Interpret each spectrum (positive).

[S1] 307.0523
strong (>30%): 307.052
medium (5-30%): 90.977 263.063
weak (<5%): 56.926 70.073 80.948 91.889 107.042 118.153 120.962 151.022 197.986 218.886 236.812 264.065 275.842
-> Not annotated. It comes off at 3.9 min.

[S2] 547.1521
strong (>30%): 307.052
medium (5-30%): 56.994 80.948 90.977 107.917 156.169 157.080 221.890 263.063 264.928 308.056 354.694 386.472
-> Unknown. It comes off at 3.9 min.

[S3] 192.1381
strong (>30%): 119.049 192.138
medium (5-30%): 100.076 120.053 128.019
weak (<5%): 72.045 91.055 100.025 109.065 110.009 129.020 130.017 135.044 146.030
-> The ion is C12H18NO+. Likely class: Benzene and substituted derivatives. Estimated probability 1.00. It comes off at 3.9 min.
Peak formulas, by exact mass: 100.076 C5H10NO+ (C7H8 lost); 119.049 C8H7O+ (C4H11N lost); 192.138 precursor

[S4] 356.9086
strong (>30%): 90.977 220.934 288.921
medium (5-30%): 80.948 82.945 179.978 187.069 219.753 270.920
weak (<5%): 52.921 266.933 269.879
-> No annotation. It comes off at 4.0 min.

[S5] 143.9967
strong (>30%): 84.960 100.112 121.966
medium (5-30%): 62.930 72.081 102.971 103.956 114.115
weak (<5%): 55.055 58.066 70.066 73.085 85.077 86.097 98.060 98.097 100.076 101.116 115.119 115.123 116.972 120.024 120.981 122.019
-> Unknown. It comes off at 4.0 min.

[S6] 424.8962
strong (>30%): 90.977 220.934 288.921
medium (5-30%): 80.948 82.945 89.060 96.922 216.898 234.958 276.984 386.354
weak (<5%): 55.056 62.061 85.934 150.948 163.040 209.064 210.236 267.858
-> Unassigned. It comes off at 4.1 min.

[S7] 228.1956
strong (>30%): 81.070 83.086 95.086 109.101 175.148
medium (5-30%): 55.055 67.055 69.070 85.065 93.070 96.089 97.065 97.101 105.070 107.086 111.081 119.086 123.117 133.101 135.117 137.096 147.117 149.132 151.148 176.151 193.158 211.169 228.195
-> The ion is C13H26NO2+. Likely class: Fatty Acyls. Estimated probability 1.00. It comes off at 4.1 min.
Peak formulas, by exact mass: 55.055 C4H7+ (C9H19NO2 lost); 67.055 C5H7+ (C8H19NO2 lost); 69.070 C5H9+ (C8H17NO2 lost); 81.070 C6H9+ (C7H17NO2 lost); 83.086 C6H11+ (C7H15NO2 lost); 85.065 C5H9O+ (C8H17NO lost); 93.070 C7H9+ (C6H17NO2 lost); 95.086 C7H11+ (C6H15NO2 lost); 97.065 C6H9O+ (C7H17NO lost); 97.101 C7H13+ (C6H13NO2 lost); 105.070 C8H9+ (C5H17NO2 lost); 107.086 C8H11+ (C5H15NO2 lost); 109.101 C8H13+ (C5H13NO2 lost); 111.081 C7H11O+ (C6H15NO lost); 119.086 C9H11+ (C4H15NO2 lost); 123.117 C9H15+ (C4H11NO2 lost); 133.101 C10H13+ (C3H13NO2 lost); 135.117 C10H15+ (C3H11NO2 lost); 147.117 C11H15+ (C2H11NO2 lost); 149.132 C11H17+ (C2H9NO2 lost); 151.148 C11H19+ (C2H7NO2 lost); 175.148 C13H19+ (2 H2O + NH3 lost); 193.158 C13H21O+ (H2O + NH3 lost); 211.169 C13H23O2+ (NH3 lost); 228.195 precursor

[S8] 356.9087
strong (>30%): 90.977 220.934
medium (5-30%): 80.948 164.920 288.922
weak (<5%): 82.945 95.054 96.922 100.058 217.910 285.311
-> No annotation. It comes off at 4.2 min.

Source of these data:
Source: Homo sapiens
Mass spectrometer: Q Exactive
Run details: material: blood plasma
Study: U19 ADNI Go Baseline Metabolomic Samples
Tags: plasma
Accession: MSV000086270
